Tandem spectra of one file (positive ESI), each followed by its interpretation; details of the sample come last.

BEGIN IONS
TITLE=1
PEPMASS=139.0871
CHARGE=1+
108.068 8
109.076 16 C6H9N2+ loss of CH2O
111.054 11 C5H7N2O+ loss of C2H4
114.095 9
116.972 5
139.087 100 C7H11N2O+ precursor
END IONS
Ion C7H11N2O+, likely [M+H]+ of C7H10N2O; structure open. Confidence 0.95. Eluted at 1.6 min.
Ranked candidates for C7H10N2O [M+H]+: 2-Ethoxy-3-methylpyrazine, CCOc1nccnc1C (35%); 2-Ethoxy-6-methylpyrazine, CCOc1cncc(C)n1 (6%); 2-Ethoxy-5-methylpyrazine, CCOc1cnc(C)cn1 (3%); other (56%)

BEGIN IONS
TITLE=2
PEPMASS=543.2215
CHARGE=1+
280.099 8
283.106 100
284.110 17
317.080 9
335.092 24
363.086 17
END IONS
The ion is C28H32N4NaO6+. Likely class: Carboxylic acids and derivatives. Confidence 0.98. Eluted at 1.6 min.

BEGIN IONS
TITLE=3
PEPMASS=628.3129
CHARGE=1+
84.079 2 C5H10N+
104.052 10 C4H10NS+
105.058 1
129.103 5 C6H13N2O+
130.087 2 C6H12NO2+
141.102 2 C7H13N2O+
147.113 8 C6H15N2O2+
155.082 1 C7H11N2O2+
169.099 1
183.076 2 C8H11N2O3+
220.110 1
226.157 3 C16H20N+
238.121 2
244.166 23
245.172 1
280.092 1
286.126 1
314.118 5
315.207 2
360.089 1
385.151 1
628.314 100 C27H46N7O8S+ precursor
END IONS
Ion C27H46N7O8S+, likely [M+H]+ of C27H45N7O8S; structure open. Likely class: Polypeptides. Confidence 0.96. Eluted at 1.6 min.
Ranked candidates for C27H45N7O8S [M+H]+: CSCCC(NC(=O)C(C)NC(=O)C1CCC(=O)N1)C(=O)NC(C)C(=O)N1CCCC1C(=O)NC(CCCCN)C(=O)O (in silico) (20%); other (80%)

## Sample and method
Organism listed for the study: Escherichia coli
Acquired on: maXis 4G
Sample: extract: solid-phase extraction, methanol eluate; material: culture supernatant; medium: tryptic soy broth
Study: AMG Bloom Attack
Tags: bacteria, cultures, bloom
